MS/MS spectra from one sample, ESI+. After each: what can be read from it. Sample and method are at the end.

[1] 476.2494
strong (>30%): 71.050 [C4H7O+] 85.029 [C4H5O2+] 129.055 [C6H9O3+] 133.101 [C10H13+] 147.065 [C6H11O4+]
medium (5-30%): 75.045 [C3H7O2+] 105.070 [C8H9+] 111.044 [C6H7O2+] 145.050 [C6H9O4+] 164.091 [C6H14NO4+]
weak (<5%): 56.899 57.034 83.050 97.029 103.039 127.039 166.102 170.931 243.139
Interpretation: Ion C22H38NO10+, likely [M+NH4]+ of C22H34O10; structure open. RT = 300 s

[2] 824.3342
strong (>30%): 191.070 [C11H11O3+] 209.081 [C11H13O4+]
medium (5-30%): 115.139 167.071 [C9H11O3+] 177.055 [C10H9O3+] 181.050 [C9H9O4+] 181.086 [C10H13O3+] 202.929 219.102 [C13H15O3+] 263.091 [C14H15O5+] 385.128 [C21H21O7+] 417.155 [C22H25O8+] 774.257
Interpretation: Ion C39H54NO18+, likely [M+NH4]+ of C39H50O18; structure open. Likely class: Lignan glycosides. RT = 300 s.
Structure candidates for C39H50O18 [M+NH4]+, most likely first: COc1cc(C2OCC3C(c4cc(OC)c(OC(CO)C(O)c5cc(OC)c(OC6OC(CO)C(O)C(O)C6O)c(OC)c5)c(OC)c4)OCC23)cc(OC)c1O 0.09; COc1cc(C(O)C(CO)Oc2c(OC)cc(C3OCC4C(c5cc(OC)c(OC6OC(CO)C(O)C(O)C6O)c(OC)c5)OCC34)cc2OC)cc(OC)c1O 0.07; other 0.84

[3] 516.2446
strong (>30%): 93.070 [C7H9+] 121.101 [C9H13+] 167.107 [C10H15O2+]
medium (5-30%): 75.045 [C3H7O2+] 79.055 [C6H7+] 107.086 [C8H11+] 119.086 [C9H11+] 127.039 [C6H7O3+] 139.112 [C9H15O+] 149.096 [C10H13O+] 261.077 [C14H13O5+] 293.139 [C16H21O5+] 311.149 [C16H23O6+]
weak (<5%): 53.938 57.034 85.029 [C4H5O2+] 89.044 97.121 109.028 [C6H5O2+] 111.081 183.065 [C9H11O4+] 207.065 [C11H11O4+] 273.019 329.157 346.142 383.185
Interpretation: Ion C24H38NO11+, likely [M+NH4]+ of C24H34O11; structure open. Likely class: Saccharolipids. RT = 305 s

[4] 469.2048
strong (>30%): 469.204 [C21H34NaO10+ (precursor)]
medium (5-30%): 81.070 [C6H9+] 137.133 [C10H17+] 307.151 [C15H24NaO5+] 333.079 [C11H18NaO10+] 335.094 [C11H20NaO10+]
weak (<5%): 57.034 73.029 82.074 83.068 85.029 [C4H5O2+] 86.032 95.086 [C7H11+] 104.002 107.086 [C8H11+] 115.039 [C5H7O3+] 133.049 [C5H9O4+] 138.136 139.139 203.052 [C6H12NaO6+] 245.152 [C14H22NaO2+] 253.102 [C20H13+] 291.038 292.041 333.039
Interpretation: Ion C21H34NaO10+, likely [M+Na]+ of C21H34O10; structure open. RT = 308 s

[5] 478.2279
strong (>30%): 85.029 [C4H5O2+] 97.029 [C5H5O2+] 115.039 [C5H7O3+] 133.049 [C5H9O4+] 145.049 [C6H9O4+] 149.096 [C10H13O+] 167.107 [C10H15O2+]
medium (5-30%): 57.034 [C3H5O+] 69.034 [C4H5O+] 73.029 [C3H5O2+] 81.070 [C6H9+] 95.086 [C7H11+] 111.044 [C6H7O2+] 121.101 [C9H13+] 125.060 [C7H9O2+] 127.039 [C6H7O3+] 163.060 [C6H11O5+] 241.070 [C11H13O6+] 259.081 [C11H15O7+]
weak (<5%): 55.019 61.029 [C2H5O2+] 103.039 109.029 139.112 [C9H15O+] 150.076 [C5H12NO4+] 223.060 [C11H11O5+] 281.138 [C15H21O5+] 311.148 [C16H23O6+]
Interpretation: Ion C21H36NO11+, likely [M+NH4]+ of C21H32O11; structure open. RT = 311 s.
Structure candidates for C21H32O11 [M+NH4]+, most likely first: C=C(C)C1CC=C(C(=O)OC2OC(COC3OCC(O)C(O)C3O)C(O)C(O)C2O)CC1 0.05; CC1(C)C2CC=C(C(=O)OC3OC(COC4OCC(O)C(O)C4O)C(O)C(O)C3O)C1C2 0.05; other 0.90

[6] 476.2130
strong (>30%): 133.050 [C5H9O4+] 165.091 [C10H13O2+]
medium (5-30%): 73.029 [C3H5O2+] 85.029 [C4H5O2+] 97.029 [C5H5O2+] 115.039 [C5H7O3+] 127.039 [C6H7O3+] 145.049 [C6H9O4+] 147.080 [C10H11O+] 163.060 [C6H11O5+]
weak (<5%): 69.034 87.044 91.039 99.044 109.029 123.044 132.065 144.066 150.076 180.086 217.070 223.060 241.070 [C11H13O6+] 259.081 277.092 279.123 309.134 327.144
Interpretation: Ion C21H34NO11+, likely [M+NH4]+ of C21H30O11; structure open. Likely class: Organooxygen compounds. RT = 313 s.
Structure candidates for C21H30O11 [M+NH4]+, most likely first: Gein, C=CCc1ccc(OC2OC(COC3OCC(O)C(O)C3O)C(O)C(O)C2O)c(OC)c1 0.44; other 0.56

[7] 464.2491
strong (>30%): 85.029 [C4H5O2+] 135.117 [C10H15+] 153.127 [C10H17O+]
medium (5-30%): 69.034 [C4H5O+] 73.029 [C3H5O2+] 93.070 [C7H9+] 97.029 [C5H5O2+] 107.086 [C8H11+] 115.039 [C5H7O3+] 127.039 [C6H7O3+] 133.049 [C5H9O4+] 145.049 [C6H9O4+] 150.076 [C5H12NO4+]
weak (<5%): 57.034 [C3H5O+] 61.029 79.055 91.039 95.086 103.039 109.029 132.066 147.117 163.060 [C6H11O5+] 223.060 231.138 241.070 249.148 259.081
Interpretation: Ion C21H38NO10+, likely [M+NH4]+ of C21H34O10; structure open. RT = 314 s

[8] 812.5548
strong (>30%): 313.273 [C19H37O3+] 551.503 [C35H67O4+]
medium (5-30%): 239.236 [C16H31O+] 334.899 334.938 539.287 [C25H47O10S+]
weak (<5%): 71.086 82.914 83.086 [C6H11+] 89.868 93.890 95.086 109.101 [C8H13+] 184.072 195.068 245.978 270.858 311.759 312.259 334.963 344.181 357.869 436.105 746.300 755.743 781.912
Interpretation: Lipid: SQDG 16:0_16:0 (C41H78O12S, [M+NH4]+). Branching and the place of the chain on the backbone are not determined. RT = 410 s

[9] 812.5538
strong (>30%): 313.273 [C19H37O3+] 551.503 [C35H67O4+]
medium (5-30%): 95.086 [C7H11+] 184.073 239.237 [C16H31O+] 539.287 [C25H47O10S+]
weak (<5%): 57.071 69.071 71.086 81.070 83.086 85.102 97.102 109.028 109.101 123.117 125.132 137.133 191.001 209.011 257.248 331.284 465.254 746.200
Interpretation: Head-group and chain ions give sulfoquinovosyldiacylglycerol: SQDG 16:0_16:0, C41H78O12S, [M+NH4]+. RT = 448 s

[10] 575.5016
strong (>30%): 81.070 [C6H9+] 95.086 [C7H11+] 575.501 [C37H67O4+ (precursor)]
medium (5-30%): 55.055 [C4H7+] 57.071 [C4H9+] 67.055 [C5H7+] 69.071 [C5H9+] 71.086 [C5H11+] 83.086 [C6H11+] 85.102 [C6H13+] 93.070 [C7H9+] 97.102 [C7H13+] 107.086 [C8H11+] 109.101 [C8H13+] 111.117 [C8H15+] 121.101 [C9H13+] 123.117 [C9H15+] 135.117 [C10H15+] 137.132 [C10H17+] 239.237 [C16H31O+] 263.237 [C18H31O+]
weak (<5%): 79.055 [C6H7+] 119.086 [C9H11+] 133.101 [C10H13+] 149.132 [C11H17+] 151.148 [C11H19+] 161.132 [C12H17+] 175.147
Interpretation: Ion C37H67O4+, likely [M+H-H2O]+ of C37H68O5; structure open. Likely class: Glycerolipids. RT = 449 s

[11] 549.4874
strong (>30%): 83.086 [C6H11+] 97.102 [C7H13+] 549.487 [C35H65O4+ (precursor)]
medium (5-30%): 55.055 [C4H7+] 57.071 [C4H9+] 69.071 [C5H9+] 71.086 [C5H11+] 81.070 [C6H9+] 85.102 [C6H13+] 95.086 [C7H11+] 109.101 [C8H13+] 111.117 [C8H15+] 123.117 [C9H15+] 177.088 207.099 239.237 [C16H31O+]
weak (<5%): 67.055 [C5H7+] 99.117 125.133 [C9H17+] 137.132 [C10H17+] 139.148 151.148 [C11H19+] 163.072 221.227 223.129 239.125 253.142 257.247 [C16H33O2+]
Interpretation: Composition C35H65O4+; not identified further. RT = 454 s

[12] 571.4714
strong (>30%): 83.086 [C6H11+] 97.102 [C7H13+] 571.471 [C37H63O4+ (precursor)]
medium (5-30%): 55.055 [C4H7+] 57.071 [C4H9+] 67.055 [C5H7+] 69.071 [C5H9+] 71.086 [C5H11+] 79.055 [C6H7+] 81.070 [C6H9+] 85.102 [C6H13+] 91.055 [C7H7+] 93.070 [C7H9+] 95.086 [C7H11+] 105.070 [C8H9+] 107.086 [C8H11+] 109.101 [C8H13+] 111.117 [C8H15+] 119.086 [C9H11+] 121.101 [C9H13+] 133.101 [C10H13+] 135.117 [C10H15+] 147.117 [C11H15+] 149.132 [C11H17+] 161.132 [C12H17+] 261.221 [C18H29O+]
weak (<5%): 125.132 [C9H17+] 145.101 [C11H13+]
Interpretation: Composition C37H63O4+; not identified further. Likely class: Glycerolipids. RT = 455 s

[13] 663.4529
strong (>30%): 495.265 [C30H40O4P+] 551.328 [C34H48O4P+] 607.391 [C38H56O4P+]
medium (5-30%): 439.203 [C26H32O4P+] 663.453 [C42H64O4P+ (precursor)]
weak (<5%): 57.071 383.141 [C22H24O4P+]
Interpretation: C42H63O4P, seen as [M+H]+. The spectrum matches Tris(2,4-di-tert-butylphenyl)phosphate, CC(C)(C)c1ccc(OP(=O)(Oc2ccc(C(C)(C)C)cc2C(C)(C)C)Oc2ccc(C(C)(C)C)cc2C(C)(C)C)c(C(C)(C)C)c1 (MSI level 2). Class: Organic phosphoric acids and derivatives. RT = 479 s

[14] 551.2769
strong (>30%): 98.985 [H4O4P+] 191.106 [C12H15O2+]
medium (5-30%): 57.071 [C4H9+] 135.081 [C9H11O+] 155.047 [C4H12O4P+] 161.096 [C11H13O+] 173.096 [C12H13O+] 211.109 [C8H20O4P+]
weak (<5%): 67.055 69.071 71.086 [C5H11+] 81.070 83.086 85.102 95.086 [C7H11+] 97.102 109.102 116.995 123.117 133.065 137.133 239.237 267.137 289.083 305.153 323.164 361.177 495.265
Interpretation: Ion C29H44O8P+, likely [M+H]+ of C29H43O8P; structure open. RT = 486 s.
Structure candidates for C29H43O8P [M+H]+, most likely first: CCCCOP(=O)(OCCCC)OCC(O)COc1ccc(C(C)(C)c2ccc(OCC3CO3)cc2)cc1 (in silico) 0.20; other 0.80

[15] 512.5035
strong (>30%): 256.263 [C16H34NO+] 283.263 [C18H35O2+] 512.503 [C32H66NO3+ (precursor)]
weak (<5%): 88.076 102.092 228.232 [C14H30NO+] 274.274 [C16H36NO2+] 311.294 [C20H39O2+]
Interpretation: Composition C32H66NO3+; not identified further. RT = 489 s

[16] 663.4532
strong (>30%): 495.266 [C30H40O4P+] 551.328 [C34H48O4P+] 607.391 [C38H56O4P+]
medium (5-30%): 439.203 [C26H32O4P+] 663.454 [C42H64O4P+ (precursor)]
weak (<5%): 57.071 383.141 [C22H24O4P+]
Interpretation: [M+H]+, C42H63O4P, CC(C)(C)c1ccc(OP(=O)(Oc2ccc(C(C)(C)C)cc2C(C)(C)C)Oc2ccc(C(C)(C)C)cc2C(C)(C)C)c(C(C)(C)C)c1, Tris(2,4-di-tert-butylphenyl)phosphate [level 2]. (Organic acids and derivatives / Organic phosphoric acids and derivatives). RT = 501 s

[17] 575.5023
strong (>30%): 81.070 [C6H9+] 575.502 [C37H67O4+ (precursor)]
medium (5-30%): 57.071 [C4H9+] 67.055 [C5H7+] 69.070 [C5H9+] 71.086 [C5H11+] 79.055 [C6H7+] 83.086 [C6H11+] 85.102 [C6H13+] 95.086 [C7H11+] 97.102 [C7H13+] 109.101 [C8H13+] 121.101 [C9H13+] 123.117 [C9H15+] 135.117 [C10H15+] 137.133 [C10H17+] 334.889
weak (<5%): 55.055 [C4H7+] 70.074 93.070 [C7H9+] 111.117 [C8H15+] 119.086 [C9H11+] 239.237 [C16H31O+] 263.235 334.923
Interpretation: Ion C37H67O4+, likely [M+H-H2O]+ of C37H68O5; structure open. RT = 510 s

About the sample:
Source: Rhus aromatica
Instrument: Orbitrap Fusion
Material: stem
Setting: botanical garden, adult live plants
Study: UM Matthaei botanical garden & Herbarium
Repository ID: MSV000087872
